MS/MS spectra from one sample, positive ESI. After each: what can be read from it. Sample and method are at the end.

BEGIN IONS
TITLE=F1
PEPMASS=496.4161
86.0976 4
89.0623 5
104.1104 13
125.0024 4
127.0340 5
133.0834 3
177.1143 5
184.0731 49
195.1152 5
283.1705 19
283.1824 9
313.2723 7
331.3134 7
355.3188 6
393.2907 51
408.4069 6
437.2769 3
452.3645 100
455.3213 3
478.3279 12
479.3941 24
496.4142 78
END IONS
No confident match or formula. tR 159 s.

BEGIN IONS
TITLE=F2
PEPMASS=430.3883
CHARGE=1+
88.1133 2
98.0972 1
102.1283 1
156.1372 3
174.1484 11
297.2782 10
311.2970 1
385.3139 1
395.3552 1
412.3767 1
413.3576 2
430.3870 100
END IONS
Likely formula C25H51NO4 ([M+H]+, ion C25H52NO4+). Class: Fatty Acyls. tR 258 s.
Structure candidates for C25H51NO4 [M+H]+, most likely first: CCCCCCCCCCCCCCCC(=O)OC(C)CN(CC(C)O)CC(C)O (in silico) 17%; other 83%
Annotated peaks: 98.0972 C6H12N+; 102.1283 C6H16N+; 156.1372 C9H18NO+; 174.1484 C9H20NO2+; 297.2782 C19H37O2+; 412.3767 C25H50NO3+ (H2O lost); 430.3870 C25H52NO4+ (precursor)

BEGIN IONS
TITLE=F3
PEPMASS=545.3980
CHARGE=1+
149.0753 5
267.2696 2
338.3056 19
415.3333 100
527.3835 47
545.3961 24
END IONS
Likely formula C29H56N2O5S ([M+H]+, ion C29H57N2O5S+). Class: Fatty Acyls. tR 242 s.
Structure candidates for C29H56N2O5S [M+H]+, most likely first: CCCCCCCCCCCCCCCCCC(=O)SCCNC(=O)CCNC(=O)C(O)C(C)(C)CO (in silico) 17%; other 83%
Annotated peaks: 149.0753 C5H13N2OS+; 338.3056 C21H40NO2+; 545.3961 C29H57N2O5S+ (precursor)

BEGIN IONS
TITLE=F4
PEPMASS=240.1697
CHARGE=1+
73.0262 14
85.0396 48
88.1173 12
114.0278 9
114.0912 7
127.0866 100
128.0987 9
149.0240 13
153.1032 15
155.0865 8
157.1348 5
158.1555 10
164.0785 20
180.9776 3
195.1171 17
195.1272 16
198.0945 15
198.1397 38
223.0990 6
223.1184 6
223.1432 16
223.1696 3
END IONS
Likely formula C12H21N3O2 ([M+H]+, ion C12H22N3O2+). tR 204 s.
Annotated peaks: 85.0396 C3H5N2O+; 114.0912 C6H12NO+; 127.0866 C6H11N2O+; 153.1032 C8H13N2O+ (C4H9NO lost); 223.1432 C12H19N2O2+ (NH3 lost)

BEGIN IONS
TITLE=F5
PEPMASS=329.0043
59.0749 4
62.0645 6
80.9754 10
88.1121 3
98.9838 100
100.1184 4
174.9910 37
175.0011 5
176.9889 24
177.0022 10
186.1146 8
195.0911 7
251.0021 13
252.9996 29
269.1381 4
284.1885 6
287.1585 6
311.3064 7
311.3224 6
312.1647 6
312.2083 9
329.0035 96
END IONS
Unknown. tR 186 s.

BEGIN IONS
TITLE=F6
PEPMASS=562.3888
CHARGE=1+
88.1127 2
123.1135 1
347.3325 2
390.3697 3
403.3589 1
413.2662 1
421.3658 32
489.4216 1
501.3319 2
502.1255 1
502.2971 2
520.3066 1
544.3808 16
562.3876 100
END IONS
Composition C29H57NO7P+; not identified further. Class: Glycerophospholipids. tR 223 s.
Annotated peaks: 88.1127 C5H14N+; 347.3325 C24H43O+; 413.2662 C19H42O7P+; 421.3658 C27H49O3+; 501.3319 C27H50O6P+ (C2H7NO lost); 562.3876 C29H57NO7P+ (precursor)

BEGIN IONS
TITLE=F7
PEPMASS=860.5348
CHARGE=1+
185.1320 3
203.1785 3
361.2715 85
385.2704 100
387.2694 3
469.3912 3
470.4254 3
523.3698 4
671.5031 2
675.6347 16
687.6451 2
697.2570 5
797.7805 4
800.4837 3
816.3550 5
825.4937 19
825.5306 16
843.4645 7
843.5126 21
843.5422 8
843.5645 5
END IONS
Best ion formula, uncertain: C48H79NO10P+. tR 270 s.
Annotated peaks: 361.2715 C23H37O3+; 385.2704 C18H42O6P+; 825.5306 C48H76NO8P+•; 843.5126 C48H76O10P+ (NH3 lost)

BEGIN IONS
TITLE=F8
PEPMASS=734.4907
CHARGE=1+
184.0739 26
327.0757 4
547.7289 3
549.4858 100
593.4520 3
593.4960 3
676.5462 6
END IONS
phosphatidylserine; PS 32:1; C38H72NO10P; [M+H]+. tR 303 s.
Annotated peaks: 549.4858 C35H65O4+

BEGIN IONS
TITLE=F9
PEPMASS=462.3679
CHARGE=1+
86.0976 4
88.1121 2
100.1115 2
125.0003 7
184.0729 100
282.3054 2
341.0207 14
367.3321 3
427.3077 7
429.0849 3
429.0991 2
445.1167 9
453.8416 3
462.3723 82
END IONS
Composition C25H53NO4P+; not identified further. tR 151 s.
Annotated peaks: 125.0003 C2H6O4P+; 184.0729 C5H15NO4P+; 462.3723 C25H53NO4P+ (precursor)

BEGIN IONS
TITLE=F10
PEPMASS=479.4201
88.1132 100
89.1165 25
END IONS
Unknown. tR 208 s.

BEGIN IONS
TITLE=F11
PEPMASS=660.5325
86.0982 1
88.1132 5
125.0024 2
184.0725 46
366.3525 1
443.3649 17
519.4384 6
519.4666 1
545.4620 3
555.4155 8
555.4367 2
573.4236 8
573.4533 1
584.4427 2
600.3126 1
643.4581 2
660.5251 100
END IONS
No confident match or formula. tR 297 s.

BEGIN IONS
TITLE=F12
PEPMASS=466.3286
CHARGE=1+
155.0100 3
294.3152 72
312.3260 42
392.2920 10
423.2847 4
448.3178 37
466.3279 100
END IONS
Composition C23H49NO6P+; not identified further. Class: Glycerophospholipids. tR 169 s.
Annotated peaks: 155.0100 C3H8O5P+; 294.3152 C20H40N+; 312.3260 C20H42NO+; 392.2920 C20H43NO4P+ (C3H6O2 lost); 423.2847 C21H44O6P+ (C2H5N lost); 448.3178 C23H47NO5P+ (H2O lost); 466.3279 C23H49NO6P+ (precursor)

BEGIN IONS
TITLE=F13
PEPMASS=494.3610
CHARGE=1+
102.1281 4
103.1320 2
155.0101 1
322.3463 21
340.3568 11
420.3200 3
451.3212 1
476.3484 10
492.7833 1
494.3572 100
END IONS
Lipid LPE O-20:1 (C25H52NO6P, [M+H]+); chains and positions are not fixed. tR 231 s.
Annotated peaks: 102.1281 C6H16N+; 322.3463 C22H44N+; 340.3568 C22H46NO+; 476.3484 C25H51NO5P+ (H2O lost); 494.3572 C25H53NO6P+ (precursor)

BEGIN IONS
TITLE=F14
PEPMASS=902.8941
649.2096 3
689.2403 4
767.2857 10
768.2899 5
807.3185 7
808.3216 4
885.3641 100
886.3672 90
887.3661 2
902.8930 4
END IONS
Unassigned. tR 238 s.

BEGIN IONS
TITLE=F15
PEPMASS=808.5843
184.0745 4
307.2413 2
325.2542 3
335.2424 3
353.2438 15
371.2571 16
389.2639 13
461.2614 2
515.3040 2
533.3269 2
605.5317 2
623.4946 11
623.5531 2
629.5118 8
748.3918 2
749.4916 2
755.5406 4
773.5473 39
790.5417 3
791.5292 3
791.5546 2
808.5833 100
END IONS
Unknown. tR 278 s.

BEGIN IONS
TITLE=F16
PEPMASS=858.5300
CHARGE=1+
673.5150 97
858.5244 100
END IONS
PS 42:9, C48H76NO10P, [M+H]+; phosphatidylserine by its class-specific fragments. Only the total of carbons and double bonds is known. tR 296 s.

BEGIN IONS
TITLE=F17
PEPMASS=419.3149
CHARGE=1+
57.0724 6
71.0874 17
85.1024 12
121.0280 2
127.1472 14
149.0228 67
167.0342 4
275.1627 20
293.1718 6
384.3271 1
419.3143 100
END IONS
Composition C26H43O4+; not identified further. Class: Benzene and substituted derivatives. tR 282 s.
Annotated peaks: 127.1472 C9H19+; 149.0228 C8H5O3+; 167.0342 C8H7O4+; 275.1627 C17H23O3+; 419.3143 C26H43O4+ (precursor)

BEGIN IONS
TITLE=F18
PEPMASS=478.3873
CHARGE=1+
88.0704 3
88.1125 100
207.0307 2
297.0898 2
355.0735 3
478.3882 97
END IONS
Composition C29H52NO4+; not identified further. tR 187 s.
Annotated peaks: 88.1125 C5H14N+; 478.3882 C29H52NO4+ (precursor)

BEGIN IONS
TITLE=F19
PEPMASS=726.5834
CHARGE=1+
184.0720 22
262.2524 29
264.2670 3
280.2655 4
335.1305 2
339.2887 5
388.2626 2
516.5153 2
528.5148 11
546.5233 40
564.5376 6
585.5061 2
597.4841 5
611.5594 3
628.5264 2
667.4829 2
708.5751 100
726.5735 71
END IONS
Likely formula C42H79NO8 ([M+H]+, ion C42H80NO8+). Class: Sphingolipids. tR 301 s.
Annotated peaks: 184.0720 C9H12O4+•; 262.2524 C18H32N+; 339.2887 C21H39O3+; 528.5148 C36H66NO+; 546.5233 C36H68NO2+; 564.5376 C36H70NO3+; 597.4841 C39H65O4+; 708.5751 C42H78NO7+ (H2O lost)

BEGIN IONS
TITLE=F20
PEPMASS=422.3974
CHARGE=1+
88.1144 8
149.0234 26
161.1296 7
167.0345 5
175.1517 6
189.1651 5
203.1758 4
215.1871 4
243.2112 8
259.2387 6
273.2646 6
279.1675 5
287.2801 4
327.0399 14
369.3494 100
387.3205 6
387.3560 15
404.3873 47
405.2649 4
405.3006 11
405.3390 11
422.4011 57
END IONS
Composition C27H52NO2+; not identified further. Class: Steroids and steroid derivatives. tR 240 s.
Annotated peaks: 369.3494 C27H45+ (2 H2O + NH3 lost); 404.3873 C27H50NO+ (H2O lost); 422.4011 C27H52NO2+ (precursor)

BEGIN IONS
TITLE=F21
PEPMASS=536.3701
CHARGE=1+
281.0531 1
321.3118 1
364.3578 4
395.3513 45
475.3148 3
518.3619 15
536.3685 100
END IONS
Fragments are those of a lysophosphatidylethanolamine. Mass fits LPE 22:1, C27H54NO7P, as [M+H]+. tR 213 s.
Annotated peaks: 364.3578 C24H46NO+; 395.3513 C25H47O3+; 518.3619 C27H53NO6P+ (H2O lost); 536.3685 C27H55NO7P+ (precursor)

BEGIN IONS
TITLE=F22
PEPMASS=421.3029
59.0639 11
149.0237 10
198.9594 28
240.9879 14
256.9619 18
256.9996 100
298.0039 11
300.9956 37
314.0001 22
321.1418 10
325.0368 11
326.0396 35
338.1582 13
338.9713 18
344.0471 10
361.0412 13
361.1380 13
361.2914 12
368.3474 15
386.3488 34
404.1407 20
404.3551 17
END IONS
Not annotated. tR 256 s.

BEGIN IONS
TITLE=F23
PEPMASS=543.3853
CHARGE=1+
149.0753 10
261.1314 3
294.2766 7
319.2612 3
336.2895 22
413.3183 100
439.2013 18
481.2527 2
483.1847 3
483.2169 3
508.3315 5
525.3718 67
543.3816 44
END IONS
Likely formula C29H54N2O5S ([M+H]+, ion C29H55N2O5S+). Class: Fatty Acyls. tR 195 s.
Structure candidates for C29H54N2O5S [M+H]+, most likely first: CCCCCCCCC=CCCCCCCCC(=O)SCCNC(=O)CCNC(=O)C(O)C(C)(C)CO (in silico) 17%; other 83%
Annotated peaks: 149.0753 C5H13N2OS+; 336.2895 C21H38NO2+; 525.3718 C29H53N2O4S+ (H2O lost); 543.3816 C29H55N2O5S+ (precursor)

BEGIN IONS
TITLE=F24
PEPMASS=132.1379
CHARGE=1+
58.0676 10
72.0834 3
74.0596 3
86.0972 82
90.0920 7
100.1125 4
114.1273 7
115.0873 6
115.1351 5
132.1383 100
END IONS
Likely formula C7H17NO ([M+H]+, ion C7H18NO+). Class: Organonitrogen compounds. tR 269 s.
Structure candidates for C7H17NO [M+H]+, most likely first: N-methyl-N-propylpropan-1-amine oxide, CCC[N+](C)([O-])CCC (in silico) 13%; other 87%
Annotated peaks: 86.0972 C5H12N+ (C2H6O lost); 90.0920 C4H12NO+ (C3H6 lost); 100.1125 C6H14N+ (CH4O lost); 114.1273 C7H16N+ (H2O lost); 132.1383 C7H18NO+ (precursor)

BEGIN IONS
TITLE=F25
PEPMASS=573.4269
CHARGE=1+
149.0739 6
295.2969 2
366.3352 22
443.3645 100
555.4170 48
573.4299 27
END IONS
Likely formula C31H60N2O5S ([M+H]+, ion C31H61N2O5S+). Class: Fatty Acyls. tR 297 s.
Structure candidates for C31H60N2O5S [M+H]+, most likely first: CCCCCCCCCCCCCCCCCCCC(=O)SCCNC(=O)CCNC(=O)C(O)C(C)(C)CO (in silico) 21%; other 79%
Annotated peaks: 149.0739 C5H13N2OS+; 366.3352 C23H44NO2+; 555.4170 C31H59N2O4S+ (H2O lost); 573.4299 C31H61N2O5S+ (precursor)

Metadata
Species: Mus musculus
Material: sciatic nerve
Enos background: +/+
Genotype: db/m
Health: control
Project: Metabolomics Workbench ST000672 - GNPS - Diabetic Microvascular Plasma/Tissue Comparison (part II)
